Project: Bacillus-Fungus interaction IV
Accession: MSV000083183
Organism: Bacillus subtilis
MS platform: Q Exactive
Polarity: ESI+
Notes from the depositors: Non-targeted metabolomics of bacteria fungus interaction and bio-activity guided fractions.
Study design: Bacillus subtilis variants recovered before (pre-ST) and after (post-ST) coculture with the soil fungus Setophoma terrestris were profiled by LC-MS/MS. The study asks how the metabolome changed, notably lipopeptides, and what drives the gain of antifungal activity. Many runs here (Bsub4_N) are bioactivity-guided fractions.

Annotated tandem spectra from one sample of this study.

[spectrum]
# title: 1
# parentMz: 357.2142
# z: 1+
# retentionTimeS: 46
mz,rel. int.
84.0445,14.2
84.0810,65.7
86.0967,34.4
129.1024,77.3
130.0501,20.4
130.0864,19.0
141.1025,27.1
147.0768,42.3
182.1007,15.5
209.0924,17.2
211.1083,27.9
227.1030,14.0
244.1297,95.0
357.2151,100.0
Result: Likely formula C16H28N4O5 ([M+H]+, ion C16H29N4O5+).
Annotated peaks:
  357.2151 = precursor
  244.1297 = C10H18N3O4+
  227.1030 = C10H15N2O4+
  211.1083 = C10H15N2O3+
  209.0924 = C10H13N2O3+
  147.0768 = C5H11N2O3+
  141.1025 = C7H13N2O+
  130.0864 = C6H12NO2+
  130.0501 = C5H8NO3+
  129.1024 = C6H13N2O+
  86.0967 = C5H12N+
  84.0810 = C5H10N+
  84.0445 = C4H6NO+

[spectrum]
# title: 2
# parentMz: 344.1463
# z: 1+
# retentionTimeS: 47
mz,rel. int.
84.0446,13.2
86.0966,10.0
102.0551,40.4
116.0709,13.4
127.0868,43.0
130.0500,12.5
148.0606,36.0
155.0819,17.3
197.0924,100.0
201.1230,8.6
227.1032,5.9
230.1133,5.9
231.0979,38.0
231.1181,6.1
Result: Likely formula C14H21N3O7 ([M+H]+, ion C14H22N3O7+).
Annotated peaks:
  231.0979 = C9H15N2O5+
  230.1133 = C9H16N3O4+
  227.1032 = C10H15N2O4+
  201.1230 = C9H17N2O3+
  197.0924 = C9H13N2O3+
  155.0819 = C7H11N2O2+
  148.0606 = C5H10NO4+
  130.0500 = C5H8NO3+
  127.0868 = C6H11N2O+
  116.0709 = C5H10NO2+
  102.0551 = C4H8NO2+
  86.0966 = C5H12N+
  84.0446 = C4H6NO+

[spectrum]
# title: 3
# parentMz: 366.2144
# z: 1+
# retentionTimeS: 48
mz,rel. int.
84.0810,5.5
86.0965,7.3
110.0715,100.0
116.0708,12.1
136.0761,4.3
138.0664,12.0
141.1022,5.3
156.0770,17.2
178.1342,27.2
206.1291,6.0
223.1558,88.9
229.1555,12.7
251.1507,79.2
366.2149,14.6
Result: Likely formula C17H27N5O4 ([M+H]+, ion C17H28N5O4+). Class: Carboxylic acids and derivatives.
Annotated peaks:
  366.2149 = precursor
  251.1507 = C12H19N4O2+
  229.1555 = C11H21N2O3+
  223.1558 = C11H19N4O+
  206.1291 = C11H16N3O+
  178.1342 = C10H16N3+
  156.0770 = C6H10N3O2+
  141.1022 = C7H13N2O+
  138.0664 = C6H8N3O+
  136.0761 = C8H10NO+
  116.0708 = C5H10NO2+
  110.0715 = C5H8N3+
  86.0965 = C5H12N+
  84.0810 = C5H10N+
Candidates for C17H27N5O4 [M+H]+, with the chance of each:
  CC(C)CC(NC(=O)C(N)Cc1cnc[nH]1)C(=O)N1CCCC1C(=O)O: 0.44
  CCC(C)C(NC(=O)C(N)Cc1cnc[nH]1)C(=O)N1CCCC1C(=O)O: 0.16
  other: 0.40

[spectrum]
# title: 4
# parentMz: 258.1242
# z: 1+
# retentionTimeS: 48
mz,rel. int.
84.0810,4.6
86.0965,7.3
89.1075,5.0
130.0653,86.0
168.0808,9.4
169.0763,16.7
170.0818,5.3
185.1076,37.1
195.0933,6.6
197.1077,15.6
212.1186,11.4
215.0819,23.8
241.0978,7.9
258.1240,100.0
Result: Likely formula C14H15N3O2 ([M+H]+, ion C14H16N3O2+).
Annotated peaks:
  258.1240 = precursor
  241.0978 = C14H13N2O2+
  215.0819 = C12H11N2O2+
  212.1186 = C13H14N3+
  197.1077 = C13H13N2+
  185.1076 = C12H13N2+
  169.0763 = C11H9N2+
  168.0808 = C12H10N+
  130.0653 = C9H8N+
  84.0810 = C5H10N+

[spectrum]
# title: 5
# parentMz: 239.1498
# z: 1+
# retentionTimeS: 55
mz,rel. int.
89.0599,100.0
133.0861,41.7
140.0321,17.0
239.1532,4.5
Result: Composition C10H23O6+; not identified further. Class: Organooxygen compounds. May be an in-source fragment.
Annotated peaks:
  133.0861 = C6H13O3+
  89.0599 = C4H9O2+

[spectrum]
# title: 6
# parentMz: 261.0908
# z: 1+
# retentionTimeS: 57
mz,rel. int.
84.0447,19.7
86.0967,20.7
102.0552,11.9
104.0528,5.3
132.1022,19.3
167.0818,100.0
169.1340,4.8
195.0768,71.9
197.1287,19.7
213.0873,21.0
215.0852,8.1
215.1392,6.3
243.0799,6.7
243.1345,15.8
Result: Likely formula C10H16N2O4S ([M+H]+, ion C10H17N2O4S+). Class: Carboxylic acids and derivatives.
Annotated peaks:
  243.0799 = C10H15N2O3S+
  215.0852 = C9H15N2O2S+
  213.0873 = C9H13N2O4+
  197.1287 = C10H17N2O2+
  195.0768 = C9H11N2O3+
  169.1340 = C9H17N2O+
  167.0818 = C8H11N2O2+
  132.1022 = C6H14NO2+
  104.0528 = C4H10NS+
  102.0552 = C4H8NO2+
  86.0967 = C5H12N+
  84.0447 = C4H6NO+
Candidates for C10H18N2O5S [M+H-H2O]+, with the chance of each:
  Glu-Met, CSCCC(NC(=O)C(N)CCC(=O)O)C(=O)O: 0.10
  other: 0.90

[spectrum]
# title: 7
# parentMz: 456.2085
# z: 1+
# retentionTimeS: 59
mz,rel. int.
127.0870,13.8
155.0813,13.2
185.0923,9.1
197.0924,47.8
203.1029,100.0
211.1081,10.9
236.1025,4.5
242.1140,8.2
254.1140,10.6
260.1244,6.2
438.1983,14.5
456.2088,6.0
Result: Likely formula C19H29N5O8 ([M+H]+, ion C19H30N5O8+).
Annotated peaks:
  456.2088 = precursor
  438.1983 = C19H28N5O7+
  260.1244 = C10H18N3O5+
  254.1140 = C11H16N3O4+
  242.1140 = C10H16N3O4+
  236.1025 = C11H14N3O3+
  211.1081 = C10H15N2O3+
  203.1029 = C8H15N2O4+
  197.0924 = C9H13N2O3+
  185.0923 = C8H13N2O3+
  155.0813 = C7H11N2O2+
  127.0870 = C6H11N2O+

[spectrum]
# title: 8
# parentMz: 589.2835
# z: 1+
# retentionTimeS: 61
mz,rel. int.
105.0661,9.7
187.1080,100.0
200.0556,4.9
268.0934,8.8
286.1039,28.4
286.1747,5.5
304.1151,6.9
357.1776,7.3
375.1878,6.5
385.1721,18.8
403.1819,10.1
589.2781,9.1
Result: Likely formula C24H40N6O11 ([M+H]+, ion C24H41N6O11+). Class: Carboxylic acids and derivatives.
Annotated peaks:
  589.2781 = precursor
  403.1819 = C16H27N4O8+
  304.1151 = C11H18N3O7+
  286.1039 = C11H16N3O6+
  268.0934 = C11H14N3O5+
  200.0556 = C8H10NO5+
  187.1080 = C8H15N2O3+
  105.0661 = C3H9N2O2+
Candidates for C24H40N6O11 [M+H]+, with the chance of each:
  CC(NC(=O)C1CCCN1C(=O)C(NC(=O)C(NC(=O)C(CC(=O)O)NC(=O)C(N)CO)C(C)O)C(C)C)C(=O)O (in silico): 0.11
  other: 0.89

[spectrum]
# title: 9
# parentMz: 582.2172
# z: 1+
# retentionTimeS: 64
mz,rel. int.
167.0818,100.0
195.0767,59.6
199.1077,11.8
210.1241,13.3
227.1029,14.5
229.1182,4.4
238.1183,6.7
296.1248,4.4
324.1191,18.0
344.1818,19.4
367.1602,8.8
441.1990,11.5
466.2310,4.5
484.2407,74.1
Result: Likely formula C21H36N5O12P ([M+H]+, ion C21H37N5O12P+).
Annotated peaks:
  484.2407 = C21H34N5O8+
  441.1990 = C19H29N4O8+
  344.1818 = C15H26N3O6+
  324.1191 = C14H18N3O6+
  238.1183 = C11H16N3O3+
  229.1182 = C10H17N2O4+
  227.1029 = C10H15N2O4+
  210.1241 = C10H16N3O2+
  199.1077 = C9H15N2O3+
  195.0767 = C9H11N2O3+
  167.0818 = C8H11N2O2+

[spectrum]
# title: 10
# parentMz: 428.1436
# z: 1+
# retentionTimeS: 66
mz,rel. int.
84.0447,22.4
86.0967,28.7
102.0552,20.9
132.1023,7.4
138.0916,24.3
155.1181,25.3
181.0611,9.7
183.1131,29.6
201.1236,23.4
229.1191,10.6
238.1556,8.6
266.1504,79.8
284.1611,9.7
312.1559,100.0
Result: Likely formula C14H26N3O10P ([M+H]+, ion C14H27N3O10P+).
Annotated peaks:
  312.1559 = C12H27NO6P+
  266.1504 = C13H20N3O3+
  238.1556 = C12H20N3O2+
  201.1236 = C9H17N2O3+
  183.1131 = C9H15N2O2+
  181.0611 = C8H9N2O3+
  155.1181 = C8H15N2O+
  138.0916 = C8H12NO+
  132.1023 = C6H14NO2+
  102.0552 = C4H8NO2+
  86.0967 = C5H12N+
  84.0447 = C4H6NO+
Candidates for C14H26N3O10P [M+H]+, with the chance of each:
  CCC(C)C(NC(=O)C(COP(=O)(O)O)NC(=O)C(N)CCC(=O)O)C(=O)O (in silico): 0.10
  CC(C)CC(NC(=O)C(COP(=O)(O)O)NC(=O)C(N)CCC(=O)O)C(=O)O (in silico): 0.06
  other: 0.84

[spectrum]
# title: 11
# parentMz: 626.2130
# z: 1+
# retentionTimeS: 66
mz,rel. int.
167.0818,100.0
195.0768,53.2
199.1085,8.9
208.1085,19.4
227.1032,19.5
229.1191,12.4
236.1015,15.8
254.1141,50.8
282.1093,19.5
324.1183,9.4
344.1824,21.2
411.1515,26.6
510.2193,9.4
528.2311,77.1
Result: Not annotated.

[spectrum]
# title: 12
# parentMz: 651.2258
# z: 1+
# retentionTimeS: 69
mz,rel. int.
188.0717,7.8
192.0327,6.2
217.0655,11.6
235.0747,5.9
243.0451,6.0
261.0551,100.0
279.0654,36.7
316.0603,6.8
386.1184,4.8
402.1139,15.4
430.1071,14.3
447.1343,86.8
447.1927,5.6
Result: Not annotated.

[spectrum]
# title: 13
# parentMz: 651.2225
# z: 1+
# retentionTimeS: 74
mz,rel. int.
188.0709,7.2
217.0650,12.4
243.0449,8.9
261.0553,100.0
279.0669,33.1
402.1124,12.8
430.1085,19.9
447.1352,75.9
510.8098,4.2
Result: Not annotated.

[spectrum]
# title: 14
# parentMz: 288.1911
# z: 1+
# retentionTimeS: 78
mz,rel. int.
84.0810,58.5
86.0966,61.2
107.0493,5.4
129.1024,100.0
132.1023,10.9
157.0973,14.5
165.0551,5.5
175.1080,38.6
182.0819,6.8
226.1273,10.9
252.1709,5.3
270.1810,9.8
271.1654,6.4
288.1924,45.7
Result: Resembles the [M+H]+ spectrum of H-Lys-Leu-OH (CC(C)CC(NC(=O)C(N)CCCCN)C(=O)O, m/z 260.1969); the precursor differs by +CO. Likely C13H25N3O4, observed as [M+H]+. The link is tentative.
Annotated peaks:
  288.1924 = precursor
  271.1654 = C13H23N2O4+
  270.1810 = C13H24N3O3+
  175.1080 = C7H15N2O3+
  157.0973 = C7H13N2O2+
  132.1023 = C6H14NO2+
  129.1024 = C6H13N2O+
  86.0966 = C5H12N+
  84.0810 = C5H10N+

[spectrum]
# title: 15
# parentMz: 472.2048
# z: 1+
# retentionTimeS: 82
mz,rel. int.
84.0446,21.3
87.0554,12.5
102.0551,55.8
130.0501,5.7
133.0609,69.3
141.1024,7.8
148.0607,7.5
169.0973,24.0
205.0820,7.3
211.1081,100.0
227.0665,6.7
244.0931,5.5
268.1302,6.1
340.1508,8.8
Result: Likely formula C19H29N5O9 ([M+H]+, ion C19H30N5O9+). Class: Carboxylic acids and derivatives.
Annotated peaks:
  340.1508 = C15H22N3O6+
  268.1302 = C12H18N3O4+
  244.0931 = C9H14N3O5+
  227.0665 = C9H11N2O5+
  211.1081 = C10H15N2O3+
  205.0820 = C7H13N2O5+
  169.0973 = C8H13N2O2+
  148.0607 = C5H10NO4+
  141.1024 = C7H13N2O+
  133.0609 = C4H9N2O3+
  130.0501 = C5H8NO3+
  102.0551 = C4H8NO2+
  87.0554 = C3H7N2O+
  84.0446 = C4H6NO+

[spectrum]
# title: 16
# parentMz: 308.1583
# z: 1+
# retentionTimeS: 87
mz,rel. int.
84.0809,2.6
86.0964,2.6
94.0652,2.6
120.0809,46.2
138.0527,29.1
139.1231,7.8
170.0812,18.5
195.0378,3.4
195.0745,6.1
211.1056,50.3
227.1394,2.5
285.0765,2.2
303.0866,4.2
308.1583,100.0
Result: Likely formula C13H23N3O4 ([M+Na]+, ion C13H23N3NaO4+).
Annotated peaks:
  308.1583 = precursor
  227.1394 = C11H19N2O3+
  211.1056 = C8H16N2NaO3+
  195.0745 = C7H12N2NaO3+
  195.0378 = C6H8N2NaO4+
  170.0812 = C8H12NO3+
  139.1231 = C8H15N2+
  138.0527 = C5H9NNaO2+
  120.0809 = C8H10N+
  94.0652 = C6H8N+
  86.0964 = C5H12N+
  84.0809 = C5H10N+

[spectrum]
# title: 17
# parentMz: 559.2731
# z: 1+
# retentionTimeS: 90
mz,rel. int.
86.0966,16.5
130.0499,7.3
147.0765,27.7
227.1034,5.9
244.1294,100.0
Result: Composition C23H39N6O10+; not identified further. Class: Polypeptides.
Annotated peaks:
  244.1294 = C10H18N3O4+
  147.0765 = C5H11N2O3+
  130.0499 = C5H8NO3+
  86.0966 = C5H12N+

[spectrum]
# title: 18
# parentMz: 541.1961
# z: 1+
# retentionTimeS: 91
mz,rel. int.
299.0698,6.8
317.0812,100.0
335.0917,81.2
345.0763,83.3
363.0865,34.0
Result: Not annotated.

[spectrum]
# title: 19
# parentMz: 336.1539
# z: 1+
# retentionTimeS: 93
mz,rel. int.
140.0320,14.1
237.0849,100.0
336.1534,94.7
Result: Likely formula C14H23N3O5 ([M+Na]+, ion C14H23N3NaO5+).
Annotated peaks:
  336.1534 = precursor
  237.0849 = C9H14N2NaO4+
  140.0320 = C4H7NNaO3+

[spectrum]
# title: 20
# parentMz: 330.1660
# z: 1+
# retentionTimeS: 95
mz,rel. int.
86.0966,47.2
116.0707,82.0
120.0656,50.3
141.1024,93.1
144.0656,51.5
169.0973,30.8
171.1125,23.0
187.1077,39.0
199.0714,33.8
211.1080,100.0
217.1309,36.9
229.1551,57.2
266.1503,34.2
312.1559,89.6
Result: Likely formula C14H23N3O6 ([M+H]+, ion C14H24N3O6+). Class: Carboxylic acids and derivatives.
Annotated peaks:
  312.1559 = C14H22N3O5+
  266.1503 = C13H20N3O3+
  229.1551 = C11H21N2O3+
  211.1080 = C10H15N2O3+
  199.0714 = C8H11N2O4+
  187.1077 = C8H15N2O3+
  171.1125 = C8H15N2O2+
  169.0973 = C8H13N2O2+
  144.0656 = C6H10NO3+
  141.1024 = C7H13N2O+
  120.0656 = C4H10NO3+
  116.0707 = C5H10NO2+
  86.0966 = C5H12N+
Candidates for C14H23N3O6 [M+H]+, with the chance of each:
  CC(C)CC1NC(=O)C(CC(=O)NC(C(=O)O)C(C)O)NC1=O (in silico): 0.13
  other: 0.87

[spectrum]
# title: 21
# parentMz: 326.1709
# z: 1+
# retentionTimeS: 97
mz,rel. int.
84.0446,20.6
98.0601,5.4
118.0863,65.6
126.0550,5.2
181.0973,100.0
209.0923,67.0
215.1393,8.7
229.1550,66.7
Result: Composition C15H24N3O5+; not identified further.
Annotated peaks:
  229.1550 = C11H21N2O3+
  215.1393 = C10H19N2O3+
  209.0923 = C10H13N2O3+
  181.0973 = C9H13N2O2+
  126.0550 = C6H8NO2+
  118.0863 = C5H12NO2+
  98.0601 = C5H8NO+
  84.0446 = C4H6NO+

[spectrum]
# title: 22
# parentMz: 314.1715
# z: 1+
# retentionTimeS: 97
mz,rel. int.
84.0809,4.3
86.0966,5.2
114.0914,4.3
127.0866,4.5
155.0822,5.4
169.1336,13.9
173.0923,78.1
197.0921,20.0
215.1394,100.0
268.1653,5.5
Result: Likely formula C14H23N3O5 ([M+H]+, ion C14H24N3O5+).
Annotated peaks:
  268.1653 = C13H22N3O3+
  215.1394 = C10H19N2O3+
  197.0921 = C9H13N2O3+
  173.0923 = C7H13N2O3+
  169.1336 = C9H17N2O+
  155.0822 = C7H11N2O2+
  127.0866 = C6H11N2O+
  114.0914 = C6H12NO+
  86.0966 = C5H12N+
  84.0809 = C5H10N+
Candidates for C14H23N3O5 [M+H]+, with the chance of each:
  CC(=O)NCC(=O)N1CCCC1C(=O)NC(C(=O)O)C(C)C (in silico): 0.15
  other: 0.85

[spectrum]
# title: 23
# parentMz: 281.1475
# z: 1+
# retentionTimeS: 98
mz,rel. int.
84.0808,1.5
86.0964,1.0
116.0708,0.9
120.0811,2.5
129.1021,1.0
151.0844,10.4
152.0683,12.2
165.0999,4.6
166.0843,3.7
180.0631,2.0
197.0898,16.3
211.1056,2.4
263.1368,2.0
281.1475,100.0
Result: Composition C12H22N2NaO4+; not identified further. Class: Carboxylic acids and derivatives.
Annotated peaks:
  281.1475 = precursor
  263.1368 = C12H20N2NaO3+
  211.1056 = C8H16N2NaO3+
  197.0898 = C7H14N2NaO3+
  180.0631 = C7H11NNaO3+
  166.0843 = C7H13NNaO2+
  165.0999 = C7H14N2NaO+
  152.0683 = C6H11NNaO2+
  151.0844 = C6H12N2NaO+
  129.1021 = C6H13N2O+
  120.0811 = C8H10N+
  116.0708 = C5H10NO2+
  86.0964 = C5H12N+
  84.0808 = C5H10N+

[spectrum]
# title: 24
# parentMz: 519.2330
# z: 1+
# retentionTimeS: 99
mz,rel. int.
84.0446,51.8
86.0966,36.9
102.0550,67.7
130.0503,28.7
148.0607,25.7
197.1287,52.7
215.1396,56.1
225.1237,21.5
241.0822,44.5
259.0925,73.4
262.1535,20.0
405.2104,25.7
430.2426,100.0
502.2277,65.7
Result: Likely formula C21H34N4O11 ([M+H]+, ion C21H35N4O11+). Class: Polypeptides.
Annotated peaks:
  502.2277 = C21H34N4O10+•
  430.2426 = C19H34N4O7+•
  259.0925 = C10H15N2O6+
  241.0822 = C10H13N2O5+
  225.1237 = C11H17N2O3+
  215.1396 = C10H19N2O3+
  197.1287 = C10H17N2O2+
  148.0607 = C5H10NO4+
  130.0503 = C5H8NO3+
  102.0550 = C4H8NO2+
  86.0966 = C5H12N+
  84.0446 = C4H6NO+

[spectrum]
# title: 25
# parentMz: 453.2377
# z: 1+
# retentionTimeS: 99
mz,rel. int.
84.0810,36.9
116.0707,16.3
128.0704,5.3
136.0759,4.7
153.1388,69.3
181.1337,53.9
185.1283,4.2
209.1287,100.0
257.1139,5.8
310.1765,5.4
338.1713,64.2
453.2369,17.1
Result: Likely formula C21H32N4O7 ([M+H]+, ion C21H33N4O7+). Class: Polypeptides.
Annotated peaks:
  453.2369 = precursor
  338.1713 = C16H24N3O5+
  310.1765 = C15H24N3O4+
  257.1139 = C11H17N2O5+
  209.1287 = C11H17N2O2+
  185.1283 = C9H17N2O2+
  181.1337 = C10H17N2O+
  153.1388 = C9H17N2+
  136.0759 = C8H10NO+
  128.0704 = C6H10NO2+
  116.0707 = C5H10NO2+
  84.0810 = C5H10N+

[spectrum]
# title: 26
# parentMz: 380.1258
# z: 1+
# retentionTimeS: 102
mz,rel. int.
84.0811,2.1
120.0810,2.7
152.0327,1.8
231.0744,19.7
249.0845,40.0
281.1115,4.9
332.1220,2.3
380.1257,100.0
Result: Likely formula C15H23N3O5S ([M+Na]+, ion C15H23N3NaO5S+).
Annotated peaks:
  380.1257 = precursor
  332.1220 = C14H19N3NaO5+
  281.1115 = C11H18N2NaO5+
  249.0845 = C10H14N2NaO4+
  231.0744 = C10H12N2NaO3+
  152.0327 = C5H7NNaO3+
  120.0810 = C8H10N+
  84.0811 = C5H10N+
Candidates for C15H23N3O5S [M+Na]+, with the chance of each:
  CSCCC(NC(=O)C1CCCN1C(=O)C1CCC(=O)N1)C(=O)O (in silico): 0.16
  Mullinamide B, CSCCC1NC(=O)C2CCCN2C(=O)C(CCC(=O)O)NC1=O: 0.06
  other: 0.78

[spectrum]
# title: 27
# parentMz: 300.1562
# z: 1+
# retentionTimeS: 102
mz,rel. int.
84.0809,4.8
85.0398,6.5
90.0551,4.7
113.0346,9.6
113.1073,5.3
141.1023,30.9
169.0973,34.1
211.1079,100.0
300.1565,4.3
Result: Likely formula C13H21N3O5 ([M+H]+, ion C13H22N3O5+).
Annotated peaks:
  300.1565 = precursor
  211.1079 = C10H15N2O3+
  169.0973 = C8H13N2O2+
  141.1023 = C7H13N2O+
  113.1073 = C6H13N2+
  113.0346 = C4H5N2O2+
  90.0551 = C3H8NO2+
  85.0398 = C3H5N2O+
  84.0809 = C5H10N+

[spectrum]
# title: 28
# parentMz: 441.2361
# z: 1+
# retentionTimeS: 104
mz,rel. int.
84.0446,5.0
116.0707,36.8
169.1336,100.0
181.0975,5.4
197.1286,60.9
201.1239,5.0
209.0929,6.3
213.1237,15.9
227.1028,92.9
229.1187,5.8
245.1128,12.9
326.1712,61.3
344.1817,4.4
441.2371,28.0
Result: Likely formula C20H32N4O7 ([M+H]+, ion C20H33N4O7+). Class: Polypeptides.
Annotated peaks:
  441.2371 = precursor
  344.1817 = C15H26N3O6+
  326.1712 = C15H24N3O5+
  245.1128 = C10H17N2O5+
  229.1187 = C10H17N2O4+
  227.1028 = C10H15N2O4+
  213.1237 = C10H17N2O3+
  209.0929 = C10H13N2O3+
  201.1239 = C9H17N2O3+
  197.1286 = C10H17N2O2+
  181.0975 = C9H13N2O2+
  169.1336 = C9H17N2O+
  116.0707 = C5H10NO2+
  84.0446 = C4H6NO+
Candidates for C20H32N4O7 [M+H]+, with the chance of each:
  CC(C)C(NC(=O)C1CCCN1)C(=O)NC(CCC(=O)O)C(=O)N1CCCC1C(=O)O (in silico): 0.22
  other: 0.78

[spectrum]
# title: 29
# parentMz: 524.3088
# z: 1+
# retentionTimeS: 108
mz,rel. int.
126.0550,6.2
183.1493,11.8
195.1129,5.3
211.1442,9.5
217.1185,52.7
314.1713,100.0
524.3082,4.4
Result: Likely formula C25H41N5O7 ([M+H]+, ion C25H42N5O7+). Class: Polypeptides.
Annotated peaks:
  524.3082 = precursor
  314.1713 = C14H24N3O5+
  217.1185 = C9H17N2O4+
  211.1442 = C11H19N2O2+
  195.1129 = C10H15N2O2+
  183.1493 = C10H19N2O+
  126.0550 = C6H8NO2+
Candidates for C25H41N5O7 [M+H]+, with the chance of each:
  CCC(C)C(NC(=O)C1CCCN1)C(=O)N1CCCC1C(=O)N1CCCC1C(=O)NC(C(=O)O)C(C)O (in silico): 0.16
  CC(C)CC(NC(=O)C1CCCN1)C(=O)N1CCCC1C(=O)N1CCCC1C(=O)NC(C(=O)O)C(C)O (in silico): 0.08
  other: 0.76

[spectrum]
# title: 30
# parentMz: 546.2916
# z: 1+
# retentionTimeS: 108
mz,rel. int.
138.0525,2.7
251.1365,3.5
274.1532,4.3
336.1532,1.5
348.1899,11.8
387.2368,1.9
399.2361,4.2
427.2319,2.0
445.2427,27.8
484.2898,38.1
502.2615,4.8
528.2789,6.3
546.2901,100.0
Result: Likely formula C25H41N5O7 ([M+Na]+, ion C25H41N5NaO7+). Class: Polypeptides.
Annotated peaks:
  546.2901 = precursor
  528.2789 = C25H39N5NaO6+
  484.2898 = C24H39N5NaO4+
  445.2427 = C21H34N4NaO5+
  427.2319 = C21H32N4NaO4+
  274.1532 = C13H21N3NaO2+
  138.0525 = C5H9NNaO2+
